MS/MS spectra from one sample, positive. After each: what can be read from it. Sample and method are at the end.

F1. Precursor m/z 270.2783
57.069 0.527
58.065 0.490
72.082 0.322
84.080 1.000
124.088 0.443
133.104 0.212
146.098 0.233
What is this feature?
Ion formula C17H36NO+; adduct and structure open. RT 12.9 min.
Peak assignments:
  m/z 84.080 C5H10N+
  m/z 58.065 C3H8N+
  m/z 57.069 C4H9+

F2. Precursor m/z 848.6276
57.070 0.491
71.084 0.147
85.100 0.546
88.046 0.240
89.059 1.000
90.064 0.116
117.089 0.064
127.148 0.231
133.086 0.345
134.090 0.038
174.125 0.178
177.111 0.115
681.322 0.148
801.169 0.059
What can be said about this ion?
Ion C42H90NO15+, likely [M+NH4]+ of C42H86O15; structure open. Class: Organooxygen compounds. RT 12.9 min.
Peak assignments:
  m/z 177.111 C8H17O4+
  m/z 133.086 C6H13O3+
  m/z 127.148 C9H19+
  m/z 89.059 C4H9O2+
  m/z 85.100 C6H13+
  m/z 57.070 C4H9+
Possible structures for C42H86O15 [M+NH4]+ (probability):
  CCCCCCCCCCCCCCOCCOCCOCCOCCOCCOCCOCCOCCOCCOCCOCCOCCOCCOCCO: 30%
  not listed: 70%

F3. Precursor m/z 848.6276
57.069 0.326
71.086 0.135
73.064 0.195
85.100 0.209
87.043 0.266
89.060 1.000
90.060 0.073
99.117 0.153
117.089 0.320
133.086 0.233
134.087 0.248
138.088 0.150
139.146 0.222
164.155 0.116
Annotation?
Ion C42H90NO15+, likely [M+NH4]+ of C42H86O15; structure open. RT 12.9 min.
Peak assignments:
  m/z 133.086 C6H13O3+
  m/z 99.117 C7H15+
  m/z 89.060 C4H9O2+
  m/z 87.043 C4H7O2+
  m/z 73.064 C4H9O+
  m/z 71.086 C5H11+
  m/z 57.069 C4H9+
Possible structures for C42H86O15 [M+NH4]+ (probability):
  CCCCCCCCCCCCCCOCCOCCOCCOCCOCCOCCOCCOCCOCCOCCOCCOCCOCCOCCO: 30%
  not listed: 70%

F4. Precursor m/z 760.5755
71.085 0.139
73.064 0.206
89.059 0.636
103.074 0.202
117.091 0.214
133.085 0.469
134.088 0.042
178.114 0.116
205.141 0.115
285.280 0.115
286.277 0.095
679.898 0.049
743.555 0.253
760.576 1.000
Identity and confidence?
Ion C38H82NO13+, likely [M+NH4]+ of C38H78O13; structure open. RT 13.0 min.
Peak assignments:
  m/z 760.576 precursor
  m/z 285.280 C18H37O2+
  m/z 133.085 C6H13O3+
  m/z 117.091 C6H13O2+
  m/z 89.059 C4H9O2+
  m/z 73.064 C4H9O+
  m/z 71.085 C5H11+
Possible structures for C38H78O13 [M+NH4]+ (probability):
  CCCCCCCCCCCCCCOCCOCCOCCOCCOCCOCCOCCOCCOCCOCCOCCOCCO: 46%
  CCCCCCCCCCCCCCCCOCCOCCOCCOCCOCC(O)COCC(O)COCCOCCOCCOCCO: 7%
  CCCCCCCCOCCOCCOCCOCCOCCOCCOCCOCCOCCOCCOCCOCCOCCCCCC: 4%
  CCCCCCCOCCOCCOCCOCCOCCOCCOCCOCCOCCOCCOCCOCCOCCCCCCC: 4%
  CCCCCCCCCCOCCOCCOCCOCCOCCOCCOCCOCCOCCOCCOCCOCCOCCCC: 3%
  not listed: 36%

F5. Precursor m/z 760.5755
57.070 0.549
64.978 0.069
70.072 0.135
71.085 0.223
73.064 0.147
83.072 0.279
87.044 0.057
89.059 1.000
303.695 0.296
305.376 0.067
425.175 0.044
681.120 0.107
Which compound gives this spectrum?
Ion formula C38H82NO13+; adduct and structure open. RT 13.0 min.
Peak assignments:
  m/z 89.059 C4H9O2+
  m/z 87.044 C4H7O2+
  m/z 73.064 C4H9O+
  m/z 71.085 C5H11+
  m/z 57.070 C4H9+

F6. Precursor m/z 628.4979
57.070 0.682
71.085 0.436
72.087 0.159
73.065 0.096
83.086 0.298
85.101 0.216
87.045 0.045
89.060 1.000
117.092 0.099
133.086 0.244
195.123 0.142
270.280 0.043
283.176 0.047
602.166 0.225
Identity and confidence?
Ion formula C32H70NO10+; adduct and structure open. RT 13.0 min.
Peak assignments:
  m/z 283.176 C12H27O7+
  m/z 270.280 C17H36NO+
  m/z 195.123 C8H19O5+
  m/z 133.086 C6H13O3+
  m/z 89.060 C4H9O2+
  m/z 85.101 C6H13+
  m/z 83.086 C6H11+
  m/z 73.065 C4H9O+
  m/z 71.085 C5H11+
  m/z 57.070 C4H9+

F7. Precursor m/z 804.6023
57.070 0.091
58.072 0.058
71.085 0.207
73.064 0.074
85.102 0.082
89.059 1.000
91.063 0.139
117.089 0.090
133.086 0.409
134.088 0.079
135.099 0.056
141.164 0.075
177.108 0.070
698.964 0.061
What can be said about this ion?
Ion C40H86NO14+, likely [M+NH4]+ of C40H82O14; structure open. RT 13.0 min.
Peak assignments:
  m/z 141.164 C10H21+
  m/z 133.086 C6H13O3+
  m/z 89.059 C4H9O2+
  m/z 85.102 C6H13+
  m/z 73.064 C4H9O+
  m/z 71.085 C5H11+
  m/z 57.070 C4H9+
Possible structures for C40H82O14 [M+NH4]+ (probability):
  CCCCCCCCCCCCCCOCCOCCOCCOCCOCCOCCOCCOCCOCCOCCOCCOCCOCCO: 30%
  not listed: 70%

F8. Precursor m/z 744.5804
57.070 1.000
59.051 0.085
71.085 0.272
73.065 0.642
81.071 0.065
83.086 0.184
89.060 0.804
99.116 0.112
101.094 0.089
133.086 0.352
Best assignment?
Ion C38H82NO12+, likely [M+NH4]+ of C38H78O12; structure open. RT 13.9 min.
Peak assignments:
  m/z 133.086 C6H13O3+
  m/z 99.116 C7H15+
  m/z 89.060 C4H9O2+
  m/z 83.086 C6H11+
  m/z 73.065 C4H9O+
  m/z 71.085 C5H11+
  m/z 57.070 C4H9+
Possible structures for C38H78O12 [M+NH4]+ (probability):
  CCCCCCCCCCCCOCCOCCOCCOCCOCCOCCOCCOCCOCCOCCOCCOCCCC: 48%
  CCCCCCCCCCCCCCCCOCCOCCOCCOCCOCCOCCOCCOCCOCCOCCOCCO: 14%
  not listed: 38%

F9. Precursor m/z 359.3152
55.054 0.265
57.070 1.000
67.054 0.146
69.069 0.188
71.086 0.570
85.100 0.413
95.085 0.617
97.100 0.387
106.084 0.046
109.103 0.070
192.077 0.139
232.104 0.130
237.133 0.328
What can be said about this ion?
[M+H]+ of MG 18:0, C21H42O4. RT 14.0 min.
Peak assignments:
  m/z 97.100 C7H13+
  m/z 95.085 C7H11+
  m/z 85.100 C6H13+
  m/z 71.086 C5H11+
  m/z 69.069 C5H9+
  m/z 67.054 C5H7+
  m/z 57.070 C4H9+
  m/z 55.054 C4H7+

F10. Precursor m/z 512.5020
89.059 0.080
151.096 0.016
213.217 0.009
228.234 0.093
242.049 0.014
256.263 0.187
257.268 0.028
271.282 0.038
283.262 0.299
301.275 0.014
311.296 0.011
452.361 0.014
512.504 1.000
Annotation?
Ion formula C32H66NO3+; adduct and structure open. RT 14.0 min.
Peak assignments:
  m/z 512.504 precursor
  m/z 301.275 C18H37O3+
  m/z 283.262 C18H35O2+
  m/z 256.263 C16H34NO+

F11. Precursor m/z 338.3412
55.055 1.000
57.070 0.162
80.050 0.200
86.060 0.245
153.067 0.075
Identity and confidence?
Ion formula C22H44NO+; adduct and structure open. RT 14.0 min.
Peak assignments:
  m/z 86.060 C4H8NO+
  m/z 80.050 C5H6N+
  m/z 57.070 C4H9+
  m/z 55.055 C4H7+

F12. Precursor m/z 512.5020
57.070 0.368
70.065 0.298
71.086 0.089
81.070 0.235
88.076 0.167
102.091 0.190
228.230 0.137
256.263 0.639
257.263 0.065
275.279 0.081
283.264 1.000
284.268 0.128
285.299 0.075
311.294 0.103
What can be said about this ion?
Ion formula C32H66NO3+; adduct and structure open. RT 14.1 min.
Peak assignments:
  m/z 311.294 C20H39O2+
  m/z 283.264 C18H35O2+
  m/z 256.263 C16H34NO+
  m/z 102.091 C5H12NO+
  m/z 88.076 C4H10NO+
  m/z 81.070 C6H9+
  m/z 71.086 C5H11+
  m/z 70.065 C4H8N+
  m/z 57.070 C4H9+

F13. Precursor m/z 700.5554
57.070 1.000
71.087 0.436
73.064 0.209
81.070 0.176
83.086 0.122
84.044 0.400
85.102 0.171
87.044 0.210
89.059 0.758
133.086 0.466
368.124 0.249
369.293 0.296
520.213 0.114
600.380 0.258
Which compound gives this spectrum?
Ion formula C36H78NO11+; adduct and structure open. Class: Organooxygen compounds. RT 14.1 min.
Peak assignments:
  m/z 133.086 C6H13O3+
  m/z 89.059 C4H9O2+
  m/z 87.044 C4H7O2+
  m/z 85.102 C6H13+
  m/z 83.086 C6H11+
  m/z 81.070 C6H9+
  m/z 73.064 C4H9O+
  m/z 57.070 C4H9+

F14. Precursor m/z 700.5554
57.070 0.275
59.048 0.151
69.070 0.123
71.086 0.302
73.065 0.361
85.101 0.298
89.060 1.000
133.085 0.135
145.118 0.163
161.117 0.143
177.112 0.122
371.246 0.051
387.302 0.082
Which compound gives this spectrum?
Ion C36H78NO11+, likely [M+NH4]+ of C36H74O11; structure open. RT 14.1 min.
Peak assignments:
  m/z 177.112 C8H17O4+
  m/z 161.117 C8H17O3+
  m/z 133.085 C6H13O3+
  m/z 89.060 C4H9O2+
  m/z 85.101 C6H13+
  m/z 73.065 C4H9O+
  m/z 71.086 C5H11+
  m/z 69.070 C5H9+
  m/z 59.048 C3H7O+
  m/z 57.070 C4H9+
Possible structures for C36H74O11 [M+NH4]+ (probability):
  CCCCCCCCCCCCCCCCOCCOCCOCCOCCOCCOCCOCCOCCOCCOCCO: 51%
  not listed: 49%

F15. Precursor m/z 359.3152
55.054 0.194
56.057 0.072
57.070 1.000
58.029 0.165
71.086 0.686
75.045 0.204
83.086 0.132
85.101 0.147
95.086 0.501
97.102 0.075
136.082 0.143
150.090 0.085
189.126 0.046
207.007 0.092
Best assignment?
[M+H]+ of MG 18:0, C21H42O4. RT 14.1 min.
Peak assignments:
  m/z 95.086 C7H11+
  m/z 85.101 C6H13+
  m/z 83.086 C6H11+
  m/z 75.045 C3H7O2+
  m/z 71.086 C5H11+
  m/z 57.070 C4H9+
  m/z 55.054 C4H7+

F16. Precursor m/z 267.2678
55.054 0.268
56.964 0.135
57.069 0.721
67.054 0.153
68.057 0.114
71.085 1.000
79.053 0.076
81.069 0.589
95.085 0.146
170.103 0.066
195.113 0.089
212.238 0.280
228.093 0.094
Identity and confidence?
Ion formula C18H35O+; adduct and structure open. RT 14.2 min.
Peak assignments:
  m/z 95.085 C7H11+
  m/z 81.069 C6H9+
  m/z 71.085 C5H11+
  m/z 67.054 C5H7+
  m/z 57.069 C4H9+
  m/z 55.054 C4H7+

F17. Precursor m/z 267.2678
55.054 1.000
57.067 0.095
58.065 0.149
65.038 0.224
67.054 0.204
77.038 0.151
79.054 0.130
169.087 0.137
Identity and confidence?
Ion formula C18H35O+; adduct and structure open. RT 14.2 min.
Peak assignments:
  m/z 79.054 C6H7+
  m/z 67.054 C5H7+
  m/z 65.038 C5H5+
  m/z 55.054 C4H7+

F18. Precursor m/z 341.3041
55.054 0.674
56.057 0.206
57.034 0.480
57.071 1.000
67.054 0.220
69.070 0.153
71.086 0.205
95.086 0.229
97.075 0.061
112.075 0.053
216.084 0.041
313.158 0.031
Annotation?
Ion formula C21H41O3+; adduct and structure open. RT 14.2 min.
Peak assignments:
  m/z 95.086 C7H11+
  m/z 71.086 C5H11+
  m/z 69.070 C5H9+
  m/z 67.054 C5H7+
  m/z 57.071 C4H9+
  m/z 57.034 C3H5O+
  m/z 55.054 C4H7+

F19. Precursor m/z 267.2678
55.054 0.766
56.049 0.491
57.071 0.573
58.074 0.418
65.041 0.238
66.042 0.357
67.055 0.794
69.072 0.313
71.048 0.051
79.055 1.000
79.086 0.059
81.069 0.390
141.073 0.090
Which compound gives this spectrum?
Ion formula C18H35O+; adduct and structure open. RT 14.2 min.
Peak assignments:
  m/z 81.069 C6H9+
  m/z 79.055 C6H7+
  m/z 67.055 C5H7+
  m/z 57.071 C4H9+
  m/z 55.054 C4H7+

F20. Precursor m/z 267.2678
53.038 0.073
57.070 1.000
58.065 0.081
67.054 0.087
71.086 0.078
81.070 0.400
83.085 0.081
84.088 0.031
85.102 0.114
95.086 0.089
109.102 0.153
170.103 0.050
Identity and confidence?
Ion formula C18H35O+; adduct and structure open. RT 14.3 min.
Peak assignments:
  m/z 109.102 C8H13+
  m/z 95.086 C7H11+
  m/z 85.102 C6H13+
  m/z 83.085 C6H11+
  m/z 81.070 C6H9+
  m/z 71.086 C5H11+
  m/z 67.054 C5H7+
  m/z 57.070 C4H9+
  m/z 53.038 C4H5+

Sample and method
Source: Tolypocladium inflatum
Acquired on: 6545 Q-TOF LC/MS
Preparation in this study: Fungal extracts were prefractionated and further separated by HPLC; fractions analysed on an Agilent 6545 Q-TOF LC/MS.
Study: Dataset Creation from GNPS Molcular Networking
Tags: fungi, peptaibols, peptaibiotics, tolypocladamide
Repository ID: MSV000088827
